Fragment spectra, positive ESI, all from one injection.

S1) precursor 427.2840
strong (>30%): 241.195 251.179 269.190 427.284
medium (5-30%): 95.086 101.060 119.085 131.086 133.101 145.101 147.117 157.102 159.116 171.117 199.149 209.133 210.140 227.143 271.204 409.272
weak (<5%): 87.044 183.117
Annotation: Ion formula C27H39O4+; adduct and structure open. Retention 4.7 min.
Annotated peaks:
- 427.284 C27H39O4+ (precursor)
- 269.190 C19H25O+
- 251.179 C19H23+
- 241.195 C18H25+
- 227.143 C16H19O+
- 210.140 C16H18+•
- 209.133 C16H17+
- 183.117 C14H15+
- 171.117 C13H15+
- 159.116 C12H15+
- 157.102 C12H13+
- 147.117 C11H15+
- 145.101 C11H13+
- 133.101 C10H13+
- 131.086 C10H11+
- 119.085 C9H11+
- 101.060 C5H9O2+
- 95.086 C7H11+
- 87.044 C4H7O2+

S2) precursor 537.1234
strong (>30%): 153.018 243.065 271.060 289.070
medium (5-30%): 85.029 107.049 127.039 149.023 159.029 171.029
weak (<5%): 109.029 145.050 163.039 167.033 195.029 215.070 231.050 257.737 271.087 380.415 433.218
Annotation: Ion formula C24H25O14+; adduct and structure open. Retention 4.3 min.
Annotated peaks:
- 289.070 C15H13O6+
- 271.060 C15H11O5+
- 243.065 C14H11O4+
- 215.070 C13H11O3+
- 195.029 C9H7O5+
- 171.029 C7H7O5+
- 167.033 C8H7O4+
- 163.039 C9H7O3+
- 159.029 C6H7O5+
- 153.018 C7H5O4+
- 149.023 C8H5O3+
- 127.039 C6H7O3+
- 107.049 C7H7O+
- 85.029 C4H5O2+

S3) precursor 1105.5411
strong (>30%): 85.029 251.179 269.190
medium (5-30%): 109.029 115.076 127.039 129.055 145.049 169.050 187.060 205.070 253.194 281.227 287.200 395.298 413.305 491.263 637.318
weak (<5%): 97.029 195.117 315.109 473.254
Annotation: Ion formula C53H85O24+; adduct and structure open. Retention 4.7 min.
Annotated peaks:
- 491.263 C27H39O8+
- 473.254 C27H37O7+
- 413.305 C27H41O3+
- 315.109 C14H19O8+
- 287.200 C19H27O2+
- 281.227 C21H29+
- 269.190 C19H25O+
- 253.194 C19H25+
- 251.179 C19H23+
- 205.070 C8H13O6+
- 187.060 C8H11O5+
- 169.050 C8H9O4+
- 145.049 C6H9O4+
- 129.055 C6H9O3+
- 127.039 C6H7O3+
- 115.076 C6H11O2+
- 109.029 C6H5O2+
- 97.029 C5H5O2+
- 85.029 C4H5O2+

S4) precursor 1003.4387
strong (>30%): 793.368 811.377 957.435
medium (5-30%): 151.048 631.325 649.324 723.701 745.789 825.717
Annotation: No annotation. Retention 4.5 min.

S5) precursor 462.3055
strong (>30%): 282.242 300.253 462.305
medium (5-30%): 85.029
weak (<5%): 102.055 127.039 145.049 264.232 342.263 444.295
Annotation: Best ion formula, uncertain: C23H44NO8+. Retention 4.5 min.
Annotated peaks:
- 462.305 C23H44NO8+ (precursor)
- 300.253 C17H34NO3+
- 282.242 C17H32NO2+
- 85.029 C4H5O2+

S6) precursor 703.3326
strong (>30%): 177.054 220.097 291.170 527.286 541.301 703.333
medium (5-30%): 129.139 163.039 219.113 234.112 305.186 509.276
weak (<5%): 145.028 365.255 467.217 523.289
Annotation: C38H47N4O9+; most likely C38H46N4O9 as [M+H]+. No structure assigned. Retention 4.5 min.
Possible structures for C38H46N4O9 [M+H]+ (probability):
- 7% COc1cc(C=CC(=O)NCCCN(CCCCNCCCNC(=O)C=Cc2ccc(O)c(O)c2)C(=O)C=Cc2ccc(O)c(O)c2)ccc1O (in silico)
- 6% COc1cc(C=CC(=O)NCCCNCCCCN(CCCNC(=O)C=Cc2ccc(O)c(O)c2)C(=O)C=Cc2ccc(O)c(O)c2)ccc1O (in silico)
- 87% not listed
Annotated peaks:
- 703.333 C38H47N4O9+ (precursor)
- 541.301 C29H41N4O6+
- 527.286 C28H39N4O6+
- 467.217 C26H31N2O6+
- 305.186 C17H25N2O3+
- 291.170 C16H23N2O3+
- 234.112 C13H16NO3+
- 220.097 C12H14NO3+
- 219.113 C12H15N2O2+
- 177.054 C10H9O3+
- 163.039 C9H7O3+
- 129.139 C7H17N2+

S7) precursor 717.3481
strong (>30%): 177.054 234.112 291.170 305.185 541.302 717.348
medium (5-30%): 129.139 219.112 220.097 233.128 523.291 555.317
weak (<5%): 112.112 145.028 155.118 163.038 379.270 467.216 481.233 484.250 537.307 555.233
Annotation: C39H49N4O9+; most likely C39H48N4O9 as [M+H]+. No structure assigned. Class: Cinnamic acids and derivatives. Retention 4.7 min.
Possible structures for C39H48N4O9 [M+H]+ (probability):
- 15% COc1cc(C=CC(=O)NCCCNCCCCN(CCCNC(=O)C=Cc2ccc(O)c(OC)c2)C(=O)C=Cc2ccc(O)c(O)c2)ccc1O (in silico)
- 5% COc1cc(C=CC(=O)C(CCNCCCCNCCCN)N(C(=O)C=Cc2ccc(O)c(O)c2)C(=O)C=Cc2ccc(O)c(OC)c2)ccc1O
- 3% COc1cc(C=CC(=O)NCCCNCCCCN(CCCNC(=O)C=Cc2ccc(O)c(O)c2)C(=O)C=Cc2ccc(O)c(OC)c2)ccc1O (in silico)
- 77% not listed
Annotated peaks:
- 717.348 C39H49N4O9+ (precursor)
- 555.317 C30H43N4O6+
- 541.302 C29H41N4O6+
- 305.185 C17H25N2O3+
- 291.170 C16H23N2O3+
- 234.112 C13H16NO3+
- 233.128 C13H17N2O2+
- 220.097 C12H14NO3+
- 219.112 C12H15N2O2+
- 177.054 C10H9O3+
- 163.038 C9H7O3+
- 129.139 C7H17N2+
- 112.112 C7H14N+

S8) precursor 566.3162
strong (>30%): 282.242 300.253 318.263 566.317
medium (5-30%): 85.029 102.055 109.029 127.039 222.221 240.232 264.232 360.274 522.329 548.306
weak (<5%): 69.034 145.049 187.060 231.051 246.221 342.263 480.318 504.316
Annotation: Ion formula C26H48NO12+; adduct and structure open. Retention 4.6 min.
Annotated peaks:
- 566.317 C26H48NO12+ (precursor)
- 548.306 C26H46NO11+ (loss of H2O)
- 522.329 C25H48NO10+ (loss of CO2)
- 360.274 C19H38NO5+
- 318.263 C17H36NO4+
- 300.253 C17H34NO3+
- 282.242 C17H32NO2+
- 264.232 C17H30NO+
- 246.221 C17H28N+
- 240.232 C15H30NO+
- 222.221 C15H28N+
- 145.049 C6H9O4+
- 127.039 C6H7O3+
- 109.029 C6H5O2+
- 102.055 C4H8NO2+
- 85.029 C4H5O2+

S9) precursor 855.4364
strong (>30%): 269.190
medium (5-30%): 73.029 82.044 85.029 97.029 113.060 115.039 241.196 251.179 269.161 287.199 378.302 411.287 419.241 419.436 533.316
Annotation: Ion formula C43H67O17+; adduct and structure open. Retention 4.6 min.
Annotated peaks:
- 533.316 C23H49O13+
- 269.190 C19H25O+
- 251.179 C19H23+
- 241.196 C18H25+
- 115.039 C5H7O3+
- 113.060 C6H9O2+
- 97.029 C5H5O2+
- 85.029 C4H5O2+
- 73.029 C3H5O2+

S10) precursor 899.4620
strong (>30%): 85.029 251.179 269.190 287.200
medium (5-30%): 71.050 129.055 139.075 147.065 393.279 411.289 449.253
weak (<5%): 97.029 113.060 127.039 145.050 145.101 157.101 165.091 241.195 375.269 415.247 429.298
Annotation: Ion formula C45H71O18+; adduct and structure open. Retention 4.5 min.
Annotated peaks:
- 449.253 C25H37O7+
- 411.289 C27H39O3+
- 393.279 C27H37O2+
- 287.200 C19H27O2+
- 269.190 C19H25O+
- 251.179 C19H23+
- 241.195 C18H25+
- 147.065 C6H11O4+
- 139.075 C8H11O2+
- 129.055 C6H9O3+
- 127.039 C6H7O3+
- 85.029 C4H5O2+
- 71.050 C4H7O+

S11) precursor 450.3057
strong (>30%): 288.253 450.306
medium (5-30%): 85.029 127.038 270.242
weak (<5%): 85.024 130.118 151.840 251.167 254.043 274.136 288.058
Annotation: C22H44NO8+; most likely C22H43NO8 as [M+H]+. No structure assigned. Retention 4.4 min.
Annotated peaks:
- 450.306 C22H44NO8+ (precursor)
- 288.253 C16H34NO3+
- 270.242 C16H32NO2+
- 127.038 C6H7O3+
- 85.029 C4H5O2+

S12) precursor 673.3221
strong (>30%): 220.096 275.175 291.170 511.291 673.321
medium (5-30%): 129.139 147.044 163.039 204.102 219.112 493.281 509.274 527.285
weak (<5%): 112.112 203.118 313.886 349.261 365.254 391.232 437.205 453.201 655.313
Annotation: No confident match or formula. Retention 4.5 min.

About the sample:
Organism or sample type: Ruscus aculeatus
Mass spectrometer: Orbitrap Fusion
Material: flower
Setting: botanical garden, adult live plants
Dataset: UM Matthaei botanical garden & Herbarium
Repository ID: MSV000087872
